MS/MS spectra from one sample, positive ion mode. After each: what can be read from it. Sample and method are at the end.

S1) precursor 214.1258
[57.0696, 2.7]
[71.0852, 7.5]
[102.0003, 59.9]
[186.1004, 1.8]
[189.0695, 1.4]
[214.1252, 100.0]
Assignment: Fragment formulas: 102.0003 C3H4NOS+, 71.0852 C5H11+, 57.0696 C4H9+. Best structure, with high confidence: Octhilinone, CCCCCCCCn1sccc1=O (C11H19NOS, [M+H]+). Estimated probability 0.97. RT = 507 s.
Chance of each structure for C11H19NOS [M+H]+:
0.97 Octhilinone, CCCCCCCCn1sccc1=O
0.03 other

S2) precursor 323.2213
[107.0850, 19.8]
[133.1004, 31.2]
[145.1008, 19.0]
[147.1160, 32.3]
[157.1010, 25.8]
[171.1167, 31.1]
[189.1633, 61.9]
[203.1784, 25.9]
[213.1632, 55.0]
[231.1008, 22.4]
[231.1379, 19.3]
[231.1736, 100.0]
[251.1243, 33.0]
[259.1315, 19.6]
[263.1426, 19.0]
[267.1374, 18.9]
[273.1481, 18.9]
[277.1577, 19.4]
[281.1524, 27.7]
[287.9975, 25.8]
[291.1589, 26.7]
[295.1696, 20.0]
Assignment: Ion formula C19H31O4+; adduct and structure open. Estimated probability 0.94. RT = 507 s.
Chance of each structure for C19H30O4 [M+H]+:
0.20 CC12CCC(O)CC1=CC(O)C1C2CCC2(C)C(O)C(O)CC12
0.07 COC(=O)CC1CCC2C(CCC3(C)C(OC(C)=O)CCC23)C1
0.07 COC(=O)CC1(OC(C)=O)C(C)=CCC2C(C)(C)CCCC21C
0.66 other

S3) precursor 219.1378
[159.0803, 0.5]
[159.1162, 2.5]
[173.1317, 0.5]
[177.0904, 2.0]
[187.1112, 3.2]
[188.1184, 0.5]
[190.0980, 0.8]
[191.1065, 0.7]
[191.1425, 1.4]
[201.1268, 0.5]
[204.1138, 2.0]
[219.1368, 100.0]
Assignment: Assigned ions: 191.1425 C13H19O+, 187.1112 C13H15O+, 177.0904 C11H13O2+, 159.1162 C12H15+. Ion formula C14H19O2+; adduct and structure open. Estimated probability 1.00. RT = 514 s

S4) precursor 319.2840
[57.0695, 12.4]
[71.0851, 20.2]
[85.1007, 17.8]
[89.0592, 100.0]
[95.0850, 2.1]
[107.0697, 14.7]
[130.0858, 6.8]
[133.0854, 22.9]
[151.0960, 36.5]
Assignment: Fragments: 151.0960 C6H15O4+, 85.1007 C6H13+, 71.0851 C5H11+. Triethylene Glycol Monododecyl Ether, C18H38O4, [M+H]+, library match (level 2). SMILES CCCCCCCCCCCCOCCOCCOCCO The spectrum does not place double bonds or branches. RT = 617 s

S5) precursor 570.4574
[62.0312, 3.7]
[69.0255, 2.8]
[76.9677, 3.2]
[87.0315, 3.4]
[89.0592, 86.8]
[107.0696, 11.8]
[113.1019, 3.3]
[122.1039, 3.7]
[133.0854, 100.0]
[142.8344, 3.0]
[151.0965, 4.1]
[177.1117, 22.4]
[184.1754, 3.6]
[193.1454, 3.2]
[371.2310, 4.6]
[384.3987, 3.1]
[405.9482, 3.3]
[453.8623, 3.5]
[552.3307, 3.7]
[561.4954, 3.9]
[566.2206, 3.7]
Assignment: Assigned ions: 177.1117 C8H17O4+, 133.0854 C6H13O3+, 89.0592 C4H9O2+. C29H64NO9+; most likely C29H60O9 as [M+NH4]+. No structure assigned. Likely class: Organooxygen compounds. Estimated probability 0.92. RT = 626 s.
Chance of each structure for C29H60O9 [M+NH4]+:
0.26 CCCCCCCCCCCC(C)OCCOCCOCCOCCOCCOCCOCCOCCO
0.14 CCCCCCCCCCCCCOCCOCCOCCOCCOCCOCCOCCOCCO
0.04 CCCCCCCCCCC(CC)OCCOCCOCCOCCOCCOCCOCCOCCO (in silico)
0.03 CCCCCCC(CCCCCC)OCCOCCOCCOCCOCCOCCOCCOCCO (in silico)
0.53 other

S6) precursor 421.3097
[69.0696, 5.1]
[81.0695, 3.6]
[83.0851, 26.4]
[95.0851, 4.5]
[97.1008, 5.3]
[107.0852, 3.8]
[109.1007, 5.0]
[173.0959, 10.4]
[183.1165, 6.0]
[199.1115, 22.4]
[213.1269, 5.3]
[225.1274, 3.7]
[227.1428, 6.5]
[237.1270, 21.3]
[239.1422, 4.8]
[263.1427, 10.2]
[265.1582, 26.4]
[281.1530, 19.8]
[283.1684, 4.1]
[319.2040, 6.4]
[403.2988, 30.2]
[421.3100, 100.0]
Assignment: Assigned ions: 403.2988 C29H39O+, 265.1582 C19H21O+, 83.0851 C6H11+. Ion formula C29H41O2+; adduct and structure open. Estimated probability 0.94. RT = 654 s

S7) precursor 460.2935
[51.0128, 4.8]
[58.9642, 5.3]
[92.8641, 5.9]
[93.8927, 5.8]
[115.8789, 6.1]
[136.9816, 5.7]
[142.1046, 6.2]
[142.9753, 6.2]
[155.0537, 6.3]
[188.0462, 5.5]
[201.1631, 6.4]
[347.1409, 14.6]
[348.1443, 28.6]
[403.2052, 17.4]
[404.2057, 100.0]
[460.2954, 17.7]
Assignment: Unassigned. RT = 656 s

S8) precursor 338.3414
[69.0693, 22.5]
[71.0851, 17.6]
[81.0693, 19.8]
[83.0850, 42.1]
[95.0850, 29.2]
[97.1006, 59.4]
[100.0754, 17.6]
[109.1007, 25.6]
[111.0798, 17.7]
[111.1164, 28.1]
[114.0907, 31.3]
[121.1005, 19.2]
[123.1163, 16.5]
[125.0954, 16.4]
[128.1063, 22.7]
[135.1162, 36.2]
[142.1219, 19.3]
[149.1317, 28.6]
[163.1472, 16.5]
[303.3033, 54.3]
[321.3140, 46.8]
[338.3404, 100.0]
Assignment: Fragment formulas: 321.3140 C22H41O+, 303.3033 C22H39+, 97.1006 C7H13+. C22H44NO+; most likely C22H43NO as [M+H]+. No structure assigned. Likely class: Fatty Acyls. Estimated probability 0.97. RT = 658 s

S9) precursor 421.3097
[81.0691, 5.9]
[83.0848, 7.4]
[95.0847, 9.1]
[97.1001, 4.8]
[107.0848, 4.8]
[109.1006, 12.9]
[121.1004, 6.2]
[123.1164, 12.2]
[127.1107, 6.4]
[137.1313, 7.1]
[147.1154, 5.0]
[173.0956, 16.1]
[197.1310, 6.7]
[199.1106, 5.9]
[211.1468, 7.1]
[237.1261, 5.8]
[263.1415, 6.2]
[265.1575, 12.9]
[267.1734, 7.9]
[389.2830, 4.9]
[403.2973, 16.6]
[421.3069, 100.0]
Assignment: Ion formula C29H41O2+; adduct and structure open. Estimated probability 0.94. RT = 671 s

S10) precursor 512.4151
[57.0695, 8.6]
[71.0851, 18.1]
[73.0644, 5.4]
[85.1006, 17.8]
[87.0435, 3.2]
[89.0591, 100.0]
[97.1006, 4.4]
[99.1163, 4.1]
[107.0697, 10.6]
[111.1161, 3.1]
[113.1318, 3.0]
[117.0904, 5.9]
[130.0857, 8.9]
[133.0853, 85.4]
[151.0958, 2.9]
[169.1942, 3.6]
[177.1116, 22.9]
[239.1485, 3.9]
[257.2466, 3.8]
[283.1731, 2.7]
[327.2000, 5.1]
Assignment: Main product ions: 177.1116 C8H17O4+, 133.0853 C6H13O3+, 89.0591 C4H9O2+, 71.0851 C5H11+. Ion formula C26H58NO8+; adduct and structure open. Estimated probability 0.99. RT = 674 s

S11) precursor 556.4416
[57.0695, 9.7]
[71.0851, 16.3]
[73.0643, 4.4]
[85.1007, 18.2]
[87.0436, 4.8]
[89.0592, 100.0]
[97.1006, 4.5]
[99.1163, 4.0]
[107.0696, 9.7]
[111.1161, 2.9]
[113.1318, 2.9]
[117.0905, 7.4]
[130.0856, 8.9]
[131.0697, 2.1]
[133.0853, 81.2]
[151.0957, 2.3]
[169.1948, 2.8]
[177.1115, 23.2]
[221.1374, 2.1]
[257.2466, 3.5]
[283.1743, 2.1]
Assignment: Ion formula C28H62NO9+; adduct and structure open. Estimated probability 1.00. RT = 679 s

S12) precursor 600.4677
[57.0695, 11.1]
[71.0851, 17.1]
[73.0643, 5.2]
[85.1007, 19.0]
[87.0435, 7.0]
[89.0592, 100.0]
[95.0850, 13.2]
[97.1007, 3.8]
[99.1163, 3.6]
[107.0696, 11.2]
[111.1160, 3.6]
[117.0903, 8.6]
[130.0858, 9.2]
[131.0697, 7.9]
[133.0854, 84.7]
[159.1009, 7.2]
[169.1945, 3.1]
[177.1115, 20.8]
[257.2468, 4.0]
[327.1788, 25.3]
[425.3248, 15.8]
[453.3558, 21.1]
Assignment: Assigned ions: 453.3558 C27H49O5+, 327.1788 C17H27O6+, 133.0854 C6H13O3+, 89.0592 C4H9O2+. Ion formula C30H66NO10+; adduct and structure open. Estimated probability 0.99. RT = 681 s

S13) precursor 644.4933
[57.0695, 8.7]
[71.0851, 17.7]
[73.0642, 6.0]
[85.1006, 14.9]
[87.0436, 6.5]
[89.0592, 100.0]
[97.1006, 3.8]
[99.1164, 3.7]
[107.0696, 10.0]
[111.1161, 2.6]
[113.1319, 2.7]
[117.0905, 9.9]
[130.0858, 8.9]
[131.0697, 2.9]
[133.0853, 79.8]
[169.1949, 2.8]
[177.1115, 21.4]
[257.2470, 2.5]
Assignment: Main product ions: 177.1115 C8H17O4+, 133.0853 C6H13O3+, 107.0696 C4H11O3+, 89.0592 C4H9O2+, 85.1006 C6H13+, 71.0851 C5H11+. C32H70NO11+; most likely C32H66O11 as [M+NH4]+. No structure assigned. Estimated probability 0.98. RT = 685 s.
Chance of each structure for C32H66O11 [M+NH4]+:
0.53 CCCCCCCCCCCCOCCOCCOCCOCCOCCOCCOCCOCCOCCOCCO
0.47 other

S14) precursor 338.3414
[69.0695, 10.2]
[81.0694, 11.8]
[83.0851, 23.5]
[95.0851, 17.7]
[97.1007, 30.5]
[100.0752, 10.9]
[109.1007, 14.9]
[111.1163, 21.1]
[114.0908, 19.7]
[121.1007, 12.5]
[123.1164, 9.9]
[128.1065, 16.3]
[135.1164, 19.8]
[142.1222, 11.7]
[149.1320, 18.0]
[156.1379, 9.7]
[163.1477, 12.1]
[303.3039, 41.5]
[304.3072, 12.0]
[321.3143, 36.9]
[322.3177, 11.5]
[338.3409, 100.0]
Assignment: Fragment formulas: 321.3143 C22H41O+, 303.3039 C22H39+, 135.1164 C10H15+, 111.1163 C8H15+, 97.1007 C7H13+, 83.0851 C6H11+. C22H44NO+; most likely C22H43NO as [M+H]+. No structure assigned. Likely class: Fatty Acyls. Estimated probability 0.99. RT = 699 s

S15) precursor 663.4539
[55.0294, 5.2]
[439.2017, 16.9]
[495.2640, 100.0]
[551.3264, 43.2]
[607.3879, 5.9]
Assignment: Fragment formulas: 551.3264 C34H48O4P+, 495.2640 C30H40O4P+, 439.2017 C26H32O4P+. Putatively Tris(2,4-di-tert-butylphenyl)phosphate (C42H63O4P, [M+H]+): CC(C)(C)c1ccc(OP(=O)(Oc2ccc(C(C)(C)C)cc2C(C)(C)C)Oc2ccc(C(C)(C)C)cc2C(C)(C)C)c(C(C)(C)C)c1. Compound class: Organic acids and derivatives > Organic phosphoric acids and derivatives. RT = 732 s

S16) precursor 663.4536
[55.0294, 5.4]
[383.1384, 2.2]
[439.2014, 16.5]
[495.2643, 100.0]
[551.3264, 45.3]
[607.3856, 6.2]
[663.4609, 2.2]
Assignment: Fragments: 551.3264 C34H48O4P+, 495.2643 C30H40O4P+, 439.2014 C26H32O4P+, 383.1384 C22H24O4P+. [M+H]+ of Tris(2,4-di-tert-butylphenyl)phosphate (C42H63O4P); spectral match. CC(C)(C)c1ccc(OP(=O)(Oc2ccc(C(C)(C)C)cc2C(C)(C)C)Oc2ccc(C(C)(C)C)cc2C(C)(C)C)c(C(C)(C)C)c1. Compound class: Organic phosphoric acids and derivatives. RT = 733 s

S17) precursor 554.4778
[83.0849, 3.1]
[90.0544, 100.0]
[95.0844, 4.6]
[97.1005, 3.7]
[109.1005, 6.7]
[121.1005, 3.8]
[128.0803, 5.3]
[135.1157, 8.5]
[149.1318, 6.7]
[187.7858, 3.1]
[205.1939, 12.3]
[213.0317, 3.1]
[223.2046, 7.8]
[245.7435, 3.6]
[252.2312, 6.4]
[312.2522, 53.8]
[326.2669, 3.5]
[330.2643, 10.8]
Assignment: Main product ions: 312.2522 C18H34NO3+, 90.0544 C3H8NO2+. C33H64NO5+; most likely C33H63NO5 as [M+H]+. No structure assigned. Likely class: Carboxylic acids and derivatives. Estimated probability 0.99. RT = 819 s.
Chance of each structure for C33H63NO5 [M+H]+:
0.21 COC(=O)CNC(=O)CC(CCCCCCCCCC(C)C)OC(=O)CCCCCCCCCCCC(C)C (in silico)
0.79 other

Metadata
Source given for the study: environmental samples
MS platform: LTQ Orbitrap Elite
Study design: Marine dissolved organic matter was collected from a pier over a diel cycle in 2022 and profiled by non-targeted LC-MS/MS in positive mode.
Sample metadata: setting: coastal pier, diel sampling; material: seawater dissolved organic matter; extract: PPL solid-phase extraction; method: positive mode DDA LC-MS/MS, LTQ Orbitrap Elite
Study: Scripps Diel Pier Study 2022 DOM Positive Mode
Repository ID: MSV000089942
